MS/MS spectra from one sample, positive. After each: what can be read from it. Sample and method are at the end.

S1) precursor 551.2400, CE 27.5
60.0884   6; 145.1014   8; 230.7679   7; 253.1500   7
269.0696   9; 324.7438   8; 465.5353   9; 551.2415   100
Not annotated.

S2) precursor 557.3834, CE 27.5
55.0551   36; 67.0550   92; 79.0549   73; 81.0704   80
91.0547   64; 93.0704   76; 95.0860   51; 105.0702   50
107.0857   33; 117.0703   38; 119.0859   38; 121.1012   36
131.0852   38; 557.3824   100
Ion formula C34H53O6+; adduct and structure open. Estimated probability 1.00.
Peaks:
  55.0551 C4H7+
  67.0550 C5H7+
  79.0549 C6H7+
  81.0704 C6H9+
  91.0547 C7H7+
  93.0704 C7H9+
  95.0860 C7H11+
  105.0702 C8H9+
  107.0857 C8H11+
  117.0703 C9H9+
  119.0859 C9H11+
  121.1012 C9H13+
  131.0852 C10H11+
  557.3824 precursor

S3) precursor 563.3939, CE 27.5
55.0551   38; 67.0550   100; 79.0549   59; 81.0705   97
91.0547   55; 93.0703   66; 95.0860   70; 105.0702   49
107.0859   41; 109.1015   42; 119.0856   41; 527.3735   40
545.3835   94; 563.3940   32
Ion formula C33H55O7+; adduct and structure open. Estimated probability 0.98.
Peaks:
  55.0551 C4H7+
  67.0550 C5H7+
  79.0549 C6H7+
  81.0705 C6H9+
  91.0547 C7H7+
  93.0703 C7H9+
  95.0860 C7H11+
  105.0702 C8H9+
  107.0859 C8H11+
  109.1015 C8H13+
  119.0856 C9H11+
  527.3735 C33H51O5+ (loss of 2 H2O)
  545.3835 C33H53O6+ (loss of H2O)
  563.3940 precursor

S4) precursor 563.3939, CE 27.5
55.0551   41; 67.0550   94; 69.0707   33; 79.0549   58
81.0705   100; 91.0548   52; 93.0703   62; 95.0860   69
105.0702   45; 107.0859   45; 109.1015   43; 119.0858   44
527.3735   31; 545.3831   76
Ion formula C33H55O7+; adduct and structure open. Estimated probability 0.96.
Peaks:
  55.0551 C4H7+
  67.0550 C5H7+
  69.0707 C5H9+
  79.0549 C6H7+
  81.0705 C6H9+
  91.0548 C7H7+
  93.0703 C7H9+
  95.0860 C7H11+
  105.0702 C8H9+
  107.0859 C8H11+
  109.1015 C8H13+
  119.0858 C9H11+
  527.3735 C33H51O5+ (loss of 2 H2O)
  545.3831 C33H53O6+ (loss of H2O)

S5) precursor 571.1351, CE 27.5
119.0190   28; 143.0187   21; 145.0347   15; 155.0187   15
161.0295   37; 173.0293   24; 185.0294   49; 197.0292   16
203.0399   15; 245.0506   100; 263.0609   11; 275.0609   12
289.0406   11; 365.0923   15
No confident match or formula.

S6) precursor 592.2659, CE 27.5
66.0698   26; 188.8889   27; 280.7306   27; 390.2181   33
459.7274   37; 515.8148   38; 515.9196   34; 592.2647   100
Unassigned.

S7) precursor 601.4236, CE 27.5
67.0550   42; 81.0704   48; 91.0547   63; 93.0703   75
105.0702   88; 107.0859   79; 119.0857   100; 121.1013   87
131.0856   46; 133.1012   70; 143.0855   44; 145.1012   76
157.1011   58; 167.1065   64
Ion formula C40H57O4+; adduct and structure open. Class: Prenol lipids. Estimated probability 0.99.
Peaks:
  67.0550 C5H7+
  81.0704 C6H9+
  91.0547 C7H7+
  93.0703 C7H9+
  105.0702 C8H9+
  107.0859 C8H11+
  119.0857 C9H11+
  121.1013 C9H13+
  131.0856 C10H11+
  133.1012 C10H13+
  143.0855 C11H11+
  145.1012 C11H13+
  157.1011 C12H13+
  167.1065 C10H15O2+

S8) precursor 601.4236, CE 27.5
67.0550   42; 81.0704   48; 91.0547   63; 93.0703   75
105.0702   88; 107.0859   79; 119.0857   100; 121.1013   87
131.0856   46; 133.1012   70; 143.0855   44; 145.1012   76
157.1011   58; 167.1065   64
Ion formula C40H57O4+; adduct and structure open. Class: Prenol lipids. Estimated probability 0.99.
Peaks:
  67.0550 C5H7+
  81.0704 C6H9+
  91.0547 C7H7+
  93.0703 C7H9+
  105.0702 C8H9+
  107.0859 C8H11+
  119.0857 C9H11+
  121.1013 C9H13+
  131.0856 C10H11+
  133.1012 C10H13+
  143.0855 C11H11+
  145.1012 C11H13+
  157.1011 C12H13+
  167.1065 C10H15O2+

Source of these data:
Study organism: Cinnamomum camphora
MS platform: Q Exactive
Data set: Reference metabolome of Cinnamomum camphora, several tissues, redundant spectra removed
